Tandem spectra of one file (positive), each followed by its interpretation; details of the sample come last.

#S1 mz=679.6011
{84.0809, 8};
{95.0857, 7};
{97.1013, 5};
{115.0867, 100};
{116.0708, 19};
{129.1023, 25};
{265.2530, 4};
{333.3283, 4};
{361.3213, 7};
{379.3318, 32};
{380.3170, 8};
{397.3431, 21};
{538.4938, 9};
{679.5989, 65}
C41H79N2O5+; most likely C41H78N2O5 as [M+H]+. No structure assigned. Likely class: Carboxylic acids and derivatives. (p = 0.96). Elutes at 9.2 min.
Ranked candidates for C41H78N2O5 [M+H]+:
  CCCCCCCCC=CCCCCCCCC(=O)OC(CCCCCCCCCCCCCCC)CC(=O)NC(CCCN)C(=O)O (in silico) 0.10
  CCCCCCCCC=CCCCCCCCC(=O)OC(CCCCCCCCC)CCCCCCCC(=O)NC(CCCN)C(=O)O 0.10
  not listed 0.80

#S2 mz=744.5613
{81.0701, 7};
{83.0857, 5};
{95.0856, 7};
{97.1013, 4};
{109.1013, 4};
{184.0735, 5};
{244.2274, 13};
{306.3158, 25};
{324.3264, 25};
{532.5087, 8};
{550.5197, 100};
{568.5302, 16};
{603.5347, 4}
C41H78NO10+; most likely C41H77NO10 as [M+H]+. No structure assigned. Likely class: Sphingolipids. (p = 0.94). Elutes at 9.5 min.
Ranked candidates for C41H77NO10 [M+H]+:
  CCCCCCCCCCCCC(O)C(=O)NC(COC1OC(C(=O)O)C(O)C(O)C1O)C(O)CCCCCCCCCC1CC1CCCCCC 0.30
  not listed 0.70

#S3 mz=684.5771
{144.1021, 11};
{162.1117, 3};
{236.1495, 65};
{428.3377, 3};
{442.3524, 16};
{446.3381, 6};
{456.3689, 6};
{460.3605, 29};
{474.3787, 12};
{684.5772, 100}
DGTS 30:0, C40H77NO7, [M+H]+; DGTS or DGTA betaine lipid by its class-specific fragments. Elutes at 9.4 min.

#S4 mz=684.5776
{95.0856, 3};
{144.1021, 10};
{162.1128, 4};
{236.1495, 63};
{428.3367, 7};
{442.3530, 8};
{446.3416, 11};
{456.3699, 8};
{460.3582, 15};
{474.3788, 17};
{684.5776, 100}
Level 3: DGTS 30:0 | C40H77NO7 | [M+H]+. Elutes at 9.9 min.

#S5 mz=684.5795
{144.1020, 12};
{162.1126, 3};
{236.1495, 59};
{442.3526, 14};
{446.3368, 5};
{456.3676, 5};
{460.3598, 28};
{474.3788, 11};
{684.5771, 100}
DGTS or DGTA betaine lipid; DGTS 30:0; C40H77NO7; [M+H]+. Elutes at 9.3 min.

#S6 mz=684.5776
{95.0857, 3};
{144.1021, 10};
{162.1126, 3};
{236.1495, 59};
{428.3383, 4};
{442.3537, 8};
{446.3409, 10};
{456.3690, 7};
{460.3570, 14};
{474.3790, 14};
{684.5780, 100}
[M+H]+ of DGTS 30:0, C40H77NO7 (rule-based lipid annotation). Elutes at 10.0 min.

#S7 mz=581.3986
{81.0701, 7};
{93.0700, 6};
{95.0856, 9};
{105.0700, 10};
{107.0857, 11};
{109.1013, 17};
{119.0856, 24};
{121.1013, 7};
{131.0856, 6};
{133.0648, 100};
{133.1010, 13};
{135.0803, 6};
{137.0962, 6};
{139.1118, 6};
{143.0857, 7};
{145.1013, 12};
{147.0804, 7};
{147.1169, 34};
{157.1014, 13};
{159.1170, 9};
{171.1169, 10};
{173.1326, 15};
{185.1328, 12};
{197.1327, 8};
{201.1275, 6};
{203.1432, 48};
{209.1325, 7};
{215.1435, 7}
Composition C40H53O3+; not identified further. Likely class: Prenol lipids. (p = 0.96). Elutes at 9.2 min.

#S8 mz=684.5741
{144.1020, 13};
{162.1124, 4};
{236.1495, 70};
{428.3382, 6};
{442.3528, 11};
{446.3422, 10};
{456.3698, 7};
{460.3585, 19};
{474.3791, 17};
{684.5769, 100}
Lipid: DGTS 30:0 (C40H77NO7, [M+H]+). Elutes at 9.7 min.

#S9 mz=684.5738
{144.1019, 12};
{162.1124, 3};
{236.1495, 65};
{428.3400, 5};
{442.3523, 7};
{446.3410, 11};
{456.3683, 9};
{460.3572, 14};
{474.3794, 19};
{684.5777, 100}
C40H78NO7+; most likely C40H77NO7 as [M+H]+. No structure assigned. Likely class: Glycerolipids. (p = 0.99). Elutes at 10.0 min.

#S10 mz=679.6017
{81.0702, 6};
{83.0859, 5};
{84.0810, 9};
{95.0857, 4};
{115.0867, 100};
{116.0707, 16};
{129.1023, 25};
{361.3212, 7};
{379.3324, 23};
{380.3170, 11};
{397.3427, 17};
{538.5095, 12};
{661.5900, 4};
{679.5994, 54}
C41H79N2O5+; most likely C41H78N2O5 as [M+H]+. No structure assigned. Likely class: Carboxylic acids and derivatives. (p = 0.96). Elutes at 9.4 min.
Ranked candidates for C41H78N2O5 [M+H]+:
  CCCCCCCCC=CCCCCCCCC(=O)OC(CCCCCCCCCCCCCCC)CC(=O)NC(CCCN)C(=O)O (in silico) 0.10
  CCCCCCCCC=CCCCCCCCC(=O)OC(CCCCCCCCC)CCCCCCCC(=O)NC(CCCN)C(=O)O 0.10
  not listed 0.80

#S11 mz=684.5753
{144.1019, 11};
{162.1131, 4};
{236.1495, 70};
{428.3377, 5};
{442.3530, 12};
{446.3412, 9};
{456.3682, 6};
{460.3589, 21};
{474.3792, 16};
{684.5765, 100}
Fragments are those of a DGTS or DGTA betaine lipid. Mass fits DGTS 30:0, C40H77NO7, as [M+H]+. Sum composition; the individual chains are not resolved. Elutes at 9.6 min.

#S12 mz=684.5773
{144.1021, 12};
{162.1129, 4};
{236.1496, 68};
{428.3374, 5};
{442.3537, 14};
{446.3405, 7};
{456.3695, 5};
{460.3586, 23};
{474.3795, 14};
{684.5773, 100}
DGTS or DGTA betaine lipid; DGTS 30:0; C40H77NO7; [M+H]+. Elutes at 9.5 min.

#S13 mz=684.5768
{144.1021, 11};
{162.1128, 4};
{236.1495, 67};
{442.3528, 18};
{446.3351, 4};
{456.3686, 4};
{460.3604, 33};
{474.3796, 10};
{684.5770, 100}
Lipid: DGTS 30:0 (C40H77NO7, [M+H]+). Only the total of carbons and double bonds is known. Elutes at 9.2 min.

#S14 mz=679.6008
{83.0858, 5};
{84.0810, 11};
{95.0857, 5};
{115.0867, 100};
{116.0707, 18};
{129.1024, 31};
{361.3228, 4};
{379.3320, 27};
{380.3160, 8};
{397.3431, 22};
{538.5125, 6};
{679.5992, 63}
C41H79N2O5+; most likely C41H78N2O5 as [M+H]+. No structure assigned. Likely class: Carboxylic acids and derivatives. (p = 0.95). Elutes at 9.5 min.
Ranked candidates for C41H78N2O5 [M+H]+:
  CCCCCCCCC=CCCCCCCCC(=O)OC(CCCCCCCCCCCCCCC)CC(=O)NC(CCCN)C(=O)O (in silico) 0.10
  CCCCCCCCC=CCCCCCCCC(=O)OC(CCCCCCCCC)CCCCCCCC(=O)NC(CCCN)C(=O)O 0.10
  not listed 0.80

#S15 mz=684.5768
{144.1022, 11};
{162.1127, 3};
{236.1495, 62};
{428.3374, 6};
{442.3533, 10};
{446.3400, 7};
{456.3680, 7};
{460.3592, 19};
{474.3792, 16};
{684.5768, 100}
DGTS 30:0, C40H77NO7, [M+H]+; DGTS or DGTA betaine lipid by its class-specific fragments. Elutes at 9.7 min.

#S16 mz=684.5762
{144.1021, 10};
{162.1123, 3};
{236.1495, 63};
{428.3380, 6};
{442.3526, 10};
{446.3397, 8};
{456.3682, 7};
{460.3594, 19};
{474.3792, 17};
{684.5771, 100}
Lipid: DGTS 30:0 (C40H77NO7, [M+H]+). Elutes at 9.8 min.

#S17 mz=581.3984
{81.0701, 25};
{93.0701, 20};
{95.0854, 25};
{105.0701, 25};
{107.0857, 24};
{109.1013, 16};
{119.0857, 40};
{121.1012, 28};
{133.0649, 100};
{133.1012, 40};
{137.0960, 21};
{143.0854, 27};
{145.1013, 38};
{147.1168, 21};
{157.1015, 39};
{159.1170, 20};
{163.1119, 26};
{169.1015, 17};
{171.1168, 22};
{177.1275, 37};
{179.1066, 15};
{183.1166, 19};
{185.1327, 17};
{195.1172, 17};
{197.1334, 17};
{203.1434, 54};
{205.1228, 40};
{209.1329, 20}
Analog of Canthaxanthin (Euglenanone) (CC(C=CC=C(C)C=CC1=C(C)C(=O)CCC1(C)C)=CC=CC=C(C)C=CC=C(C)C=CC1=C(C)C(=O)CCC1(C)C); mass difference +15.9949, +O. Likely C40H52O3, observed as [M+H]+. Treat the relationship as a lead only. Elutes at 9.8 min.

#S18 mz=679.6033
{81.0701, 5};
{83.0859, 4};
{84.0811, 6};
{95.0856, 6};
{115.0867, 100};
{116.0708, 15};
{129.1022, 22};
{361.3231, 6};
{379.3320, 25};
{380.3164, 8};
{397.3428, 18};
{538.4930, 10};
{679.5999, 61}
C41H79N2O5+; most likely C41H78N2O5 as [M+H]+. No structure assigned. Likely class: Carboxylic acids and derivatives. (p = 0.96). Elutes at 9.2 min.
Ranked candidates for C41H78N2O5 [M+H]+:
  CCCCCCCCC=CCCCCCCCC(=O)OC(CCCCCCCCCCCCCCC)CC(=O)NC(CCCN)C(=O)O (in silico) 0.10
  CCCCCCCCC=CCCCCCCCC(=O)OC(CCCCCCCCC)CCCCCCCC(=O)NC(CCCN)C(=O)O 0.10
  not listed 0.80

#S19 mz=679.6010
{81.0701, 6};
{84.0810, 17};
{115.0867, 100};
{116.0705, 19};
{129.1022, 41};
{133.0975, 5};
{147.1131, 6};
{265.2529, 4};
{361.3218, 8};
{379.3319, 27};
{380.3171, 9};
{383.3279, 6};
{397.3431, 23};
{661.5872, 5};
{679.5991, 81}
C41H79N2O5+; most likely C41H78N2O5 as [M+H]+. No structure assigned. Likely class: Carboxylic acids and derivatives. (p = 0.95). Elutes at 9.7 min.
Ranked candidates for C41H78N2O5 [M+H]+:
  CCCCCCCCC=CCCCCCCCC(=O)OC(CCCCCCCCCCCCCCC)CC(=O)NC(CCCN)C(=O)O (in silico) 0.10
  CCCCCCCCC=CCCCCCCCC(=O)OC(CCCCCCCCC)CCCCCCCC(=O)NC(CCCN)C(=O)O 0.10
  not listed 0.80

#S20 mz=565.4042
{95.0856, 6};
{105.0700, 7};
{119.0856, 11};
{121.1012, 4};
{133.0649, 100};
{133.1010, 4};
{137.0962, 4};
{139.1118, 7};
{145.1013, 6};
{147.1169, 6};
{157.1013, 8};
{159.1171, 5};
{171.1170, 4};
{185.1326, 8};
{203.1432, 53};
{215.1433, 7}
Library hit: Canthaxanthin (Euglenanone); C40H52O2; [M+H]+; CC(C=CC=C(C)C=CC1=C(C)C(=O)CCC1(C)C)=CC=CC=C(C)C=CC=C(C)C=CC1=C(C)C(=O)CCC1(C)C. Belongs to Lipids and lipid-like molecules > Prenol lipids. Elutes at 9.9 min.

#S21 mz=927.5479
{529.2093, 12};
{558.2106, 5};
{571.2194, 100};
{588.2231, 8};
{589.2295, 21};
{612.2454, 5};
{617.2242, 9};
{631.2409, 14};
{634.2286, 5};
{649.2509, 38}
No annotation. Elutes at 9.2 min.

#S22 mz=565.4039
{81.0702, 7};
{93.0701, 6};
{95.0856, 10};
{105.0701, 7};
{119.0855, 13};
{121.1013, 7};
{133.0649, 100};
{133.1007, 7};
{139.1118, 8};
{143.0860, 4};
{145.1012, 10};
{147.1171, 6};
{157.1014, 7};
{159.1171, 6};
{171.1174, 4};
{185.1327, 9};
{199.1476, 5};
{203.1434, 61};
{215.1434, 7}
[M+H]+ of Canthaxanthin (Euglenanone) (C40H52O2); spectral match. C1(C)(C)CCC(=O)C(C)=C1C=CC(C)=CC=CC(C)=CC=CC=C(C)C=CC=C(C)C=CC1=C(C)C(=O)CCC1(C)C Isomers are not excluded. Compound class: Lipids and lipid-like molecules > Prenol lipids. Elutes at 10.0 min.

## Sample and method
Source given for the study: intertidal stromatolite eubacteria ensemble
MS platform: Q Exactive
Preparation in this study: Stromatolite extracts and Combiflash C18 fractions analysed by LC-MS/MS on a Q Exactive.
Flag: 10
Material: stromatolite
Setting: intertidal pool
Study: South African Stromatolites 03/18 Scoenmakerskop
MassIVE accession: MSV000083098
